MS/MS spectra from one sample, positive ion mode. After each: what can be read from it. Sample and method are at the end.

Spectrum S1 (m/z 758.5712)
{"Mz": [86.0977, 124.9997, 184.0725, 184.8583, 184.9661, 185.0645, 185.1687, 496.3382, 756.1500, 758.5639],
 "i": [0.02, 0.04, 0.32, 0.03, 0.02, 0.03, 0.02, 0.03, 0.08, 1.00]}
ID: Lipid: PC 34:2 (C42H80NO8P, [M+H]+). Eluted at 6.2 min.
Fragment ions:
  124.9997 = C2H6O4P+
  184.0725 = C5H15NO4P+
  496.3382 = C24H51NO7P+
  758.5639 = precursor

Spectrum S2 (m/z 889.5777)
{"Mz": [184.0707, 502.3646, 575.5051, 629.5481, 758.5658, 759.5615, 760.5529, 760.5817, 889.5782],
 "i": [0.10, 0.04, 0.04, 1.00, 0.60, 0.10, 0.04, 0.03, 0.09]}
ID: C47H86O13P+; most likely C47H85O13P as [M+H]+. No structure assigned. Likely class: Glycerophospholipids. Estimated probability 0.95. Eluted at 6.2 min.
Fragment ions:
  575.5051 = C37H67O4+
  629.5481 = C41H73O4+
  889.5782 = precursor

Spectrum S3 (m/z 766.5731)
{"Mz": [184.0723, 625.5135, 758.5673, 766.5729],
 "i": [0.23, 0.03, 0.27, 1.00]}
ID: Lipid: PC O-36:5 (C44H80NO7P, [M+H]+). Eluted at 6.2 min.
Fragment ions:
  184.0723 = C5H15NO4P+
  766.5729 = precursor

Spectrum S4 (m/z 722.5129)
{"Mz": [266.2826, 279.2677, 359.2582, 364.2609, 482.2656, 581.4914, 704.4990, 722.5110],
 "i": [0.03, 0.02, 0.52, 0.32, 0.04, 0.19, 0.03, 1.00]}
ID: C41H73NO7P+; most likely C41H72NO7P as [M+H]+. No structure assigned. Likely class: Glycerophospholipids. Estimated probability 0.99. Eluted at 6.3 min.
Fragment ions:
  266.2826 = C18H36N+
  279.2677 = C19H35O+
  359.2582 = C23H35O3+
  482.2656 = C25H41NO6P+
  581.4914 = C39H65O3+ (loss of C2H8NO4P)
  704.4990 = C41H71NO6P+ (loss of H2O)
  722.5110 = precursor

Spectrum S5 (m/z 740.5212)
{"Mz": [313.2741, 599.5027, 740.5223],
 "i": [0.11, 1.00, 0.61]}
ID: Composition C41H75NO8P+; not identified further. Likely class: Glycerophospholipids. Estimated probability 1.00. Eluted at 6.4 min.
Fragment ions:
  313.2741 = C19H37O3+
  599.5027 = C39H67O4+ (loss of C2H8NO4P)
  740.5223 = precursor

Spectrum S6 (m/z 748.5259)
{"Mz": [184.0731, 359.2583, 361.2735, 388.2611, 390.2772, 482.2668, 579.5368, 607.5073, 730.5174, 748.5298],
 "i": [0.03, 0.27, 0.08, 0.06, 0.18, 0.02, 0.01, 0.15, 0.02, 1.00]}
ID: Composition C43H75NO7P+; not identified further. Likely class: Glycerophospholipids. Estimated probability 1.00. Eluted at 6.4 min.
Fragment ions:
  184.0731 = C5H15NO4P+
  359.2583 = C23H35O3+
  361.2735 = C23H37O3+
  482.2668 = C25H41NO6P+
  607.5073 = C41H67O3+ (loss of C2H8NO4P)
  730.5174 = C43H73NO6P+ (loss of H2O)
  748.5298 = precursor

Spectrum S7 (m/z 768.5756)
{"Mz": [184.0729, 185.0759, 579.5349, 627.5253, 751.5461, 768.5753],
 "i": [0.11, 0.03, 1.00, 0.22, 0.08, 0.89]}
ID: Level 3: PG 34:0 | C40H79O10P | [M+NH4]+. Sum composition; the individual chains are not resolved. Eluted at 6.4 min.
Fragment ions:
  579.5349 = C37H71O4+ (loss of C3H12NO6P)
  751.5461 = C40H80O10P+ (loss of NH3)
  768.5753 = precursor

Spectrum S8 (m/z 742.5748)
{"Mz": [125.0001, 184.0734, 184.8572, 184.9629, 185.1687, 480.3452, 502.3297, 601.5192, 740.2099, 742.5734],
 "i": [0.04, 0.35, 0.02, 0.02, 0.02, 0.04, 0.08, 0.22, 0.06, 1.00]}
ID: [M+H]+ of PC O-34:3, C42H80NO7P (rule-based lipid annotation). Eluted at 6.5 min.
Fragment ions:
  125.0001 = C2H6O4P+
  184.0734 = C5H15NO4P+
  480.3452 = C24H51NO6P+
  502.3297 = C26H49NO6P+
  601.5192 = C39H69O4+ (loss of C3H12NO3P)
  742.5734 = precursor

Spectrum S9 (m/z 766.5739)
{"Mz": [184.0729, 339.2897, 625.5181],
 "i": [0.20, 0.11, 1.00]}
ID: Composition C44H81NO7P+; not identified further. Likely class: Glycerophospholipids. Estimated probability 0.99. Eluted at 6.5 min.
Fragment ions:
  184.0729 = C5H15NO4P+
  339.2897 = C21H39O3+

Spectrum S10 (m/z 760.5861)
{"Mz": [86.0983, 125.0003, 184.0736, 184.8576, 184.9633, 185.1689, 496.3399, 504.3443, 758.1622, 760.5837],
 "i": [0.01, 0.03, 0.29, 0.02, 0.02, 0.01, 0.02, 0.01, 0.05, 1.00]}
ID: Fragments are those of a phosphatidylcholine. Mass fits PC 34:1, C42H82NO8P, as [M+H]+. Eluted at 6.6 min.
Fragment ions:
  125.0003 = C2H6O4P+
  184.0736 = C5H15NO4P+
  496.3399 = C24H51NO7P+
  760.5837 = precursor

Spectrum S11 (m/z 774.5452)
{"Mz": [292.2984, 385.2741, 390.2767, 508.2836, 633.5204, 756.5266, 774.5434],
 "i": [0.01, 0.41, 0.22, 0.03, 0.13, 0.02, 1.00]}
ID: C45H77NO7P+; most likely C45H76NO7P as [M+H]+. No structure assigned. Likely class: Glycerophospholipids. Estimated probability 1.00. Eluted at 6.7 min.
Fragment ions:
  385.2741 = C25H37O3+
  508.2836 = C27H43NO6P+
  774.5434 = precursor

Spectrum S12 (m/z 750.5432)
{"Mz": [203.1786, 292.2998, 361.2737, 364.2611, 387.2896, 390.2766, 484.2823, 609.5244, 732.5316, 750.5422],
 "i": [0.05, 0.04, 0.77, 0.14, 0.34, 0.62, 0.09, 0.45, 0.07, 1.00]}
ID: C43H77NO7P+; most likely C43H76NO7P as [M+H]+. No structure assigned. Likely class: Glycerophospholipids. Estimated probability 0.99. Eluted at 6.7 min.
Fragment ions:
  203.1786 = C15H23+
  292.2998 = C20H38N+
  361.2737 = C23H37O3+
  387.2896 = C25H39O3+
  484.2823 = C25H43NO6P+
  609.5244 = C41H69O3+ (loss of C2H8NO4P)
  732.5316 = C43H75NO6P+ (loss of H2O)
  750.5422 = precursor

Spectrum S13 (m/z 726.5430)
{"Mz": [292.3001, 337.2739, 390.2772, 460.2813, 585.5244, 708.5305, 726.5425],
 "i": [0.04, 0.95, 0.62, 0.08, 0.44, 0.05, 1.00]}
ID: [M+H]+ of PE O-36:4, C41H76NO7P. Estimated probability 0.99. Eluted at 6.8 min.
Fragment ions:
  292.3001 = C20H38N+
  337.2739 = C21H37O3+
  460.2813 = C23H43NO6P+
  585.5244 = C39H69O3+ (loss of C2H8NO4P)
  708.5305 = C41H75NO6P+ (loss of H2O)
  726.5425 = precursor

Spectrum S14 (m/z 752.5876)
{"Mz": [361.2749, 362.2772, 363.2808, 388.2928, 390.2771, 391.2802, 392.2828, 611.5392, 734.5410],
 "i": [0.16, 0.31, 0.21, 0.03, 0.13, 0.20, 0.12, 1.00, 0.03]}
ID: Not annotated. Eluted at 6.8 min.

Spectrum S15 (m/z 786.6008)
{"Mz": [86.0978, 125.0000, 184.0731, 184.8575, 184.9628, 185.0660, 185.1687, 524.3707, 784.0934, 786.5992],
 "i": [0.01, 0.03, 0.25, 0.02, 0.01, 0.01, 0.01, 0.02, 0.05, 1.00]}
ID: Fragments are those of a phosphatidylcholine. Mass fits PC 36:2, C44H84NO8P, as [M+H]+. Only the total of carbons and double bonds is known. Eluted at 6.8 min.
Fragment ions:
  125.0000 = C2H6O4P+
  184.0731 = C5H15NO4P+
  524.3707 = C26H55NO7P+
  786.5992 = precursor

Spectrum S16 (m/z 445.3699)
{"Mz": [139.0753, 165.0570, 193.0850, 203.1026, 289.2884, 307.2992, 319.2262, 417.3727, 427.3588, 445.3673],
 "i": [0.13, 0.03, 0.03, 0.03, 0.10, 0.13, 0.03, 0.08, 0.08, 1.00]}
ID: Composition C29H49O3+; not identified further. Estimated probability 0.98. Eluted at 6.8 min.
Fragment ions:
  139.0753 = C8H11O2+
  193.0850 = C11H13O3+
  289.2884 = C21H37+ (loss of C8H12O3)
  307.2992 = C21H39O+ (loss of C8H10O2)
  319.2262 = C20H31O3+ (loss of C9H18)
  417.3727 = C28H49O2+ (loss of CO)
  427.3588 = C29H47O2+ (loss of H2O)
  445.3673 = precursor

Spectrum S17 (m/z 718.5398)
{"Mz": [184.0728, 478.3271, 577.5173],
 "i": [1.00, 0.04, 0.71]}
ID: Composition C39H77NO8P+; not identified further. Likely class: Glycerophospholipids. Estimated probability 0.99. Eluted at 6.8 min.
Fragment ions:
  184.0728 = C5H15NO4P+
  577.5173 = C37H69O4+ (loss of C2H8NO4P)

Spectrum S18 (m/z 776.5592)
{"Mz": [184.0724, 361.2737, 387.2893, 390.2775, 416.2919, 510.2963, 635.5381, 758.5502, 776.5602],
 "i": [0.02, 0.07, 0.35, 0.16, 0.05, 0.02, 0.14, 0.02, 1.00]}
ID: Composition C45H79NO7P+; not identified further. Likely class: Glycerophospholipids. Estimated probability 0.99. Eluted at 6.9 min.
Fragment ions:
  184.0724 = C5H15NO4P+
  361.2737 = C23H37O3+
  387.2893 = C25H39O3+
  510.2963 = C27H45NO6P+
  635.5381 = C43H71O3+ (loss of C2H8NO4P)
  758.5502 = C45H77NO6P+ (loss of H2O)
  776.5602 = precursor

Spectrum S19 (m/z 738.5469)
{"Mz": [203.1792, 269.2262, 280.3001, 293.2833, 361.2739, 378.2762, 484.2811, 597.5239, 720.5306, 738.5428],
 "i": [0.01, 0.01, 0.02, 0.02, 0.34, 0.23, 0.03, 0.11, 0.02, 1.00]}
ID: C42H77NO7P+; most likely C42H76NO7P as [M+H]+. No structure assigned. Likely class: Glycerophospholipids. Estimated probability 0.99. Eluted at 6.9 min.
Fragment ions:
  203.1792 = C15H23+
  280.3001 = C19H38N+
  293.2833 = C20H37O+
  361.2739 = C23H37O3+
  484.2811 = C25H43NO6P+
  597.5239 = C40H69O3+ (loss of C2H8NO4P)
  720.5306 = C42H75NO6P+ (loss of H2O)
  738.5428 = precursor

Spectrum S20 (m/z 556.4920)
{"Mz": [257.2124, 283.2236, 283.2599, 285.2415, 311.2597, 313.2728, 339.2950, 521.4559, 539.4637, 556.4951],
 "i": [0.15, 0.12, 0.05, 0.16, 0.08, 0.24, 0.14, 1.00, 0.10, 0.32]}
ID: C33H66NO5+; most likely C33H62O5 as [M+NH4]+. No structure assigned. Likely class: Glycerolipids. Estimated probability 0.98. Eluted at 6.9 min.
Fragment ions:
  257.2124 = C15H29O3+
  285.2415 = C17H33O3+
  311.2597 = C19H35O3+
  313.2728 = C19H37O3+
  521.4559 = C33H61O4+ (loss of H2O + NH3)
  539.4637 = C33H63O5+ (loss of NH3)
  556.4951 = precursor

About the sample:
Organism or sample type: Homo sapiens
Material: plasma
Study: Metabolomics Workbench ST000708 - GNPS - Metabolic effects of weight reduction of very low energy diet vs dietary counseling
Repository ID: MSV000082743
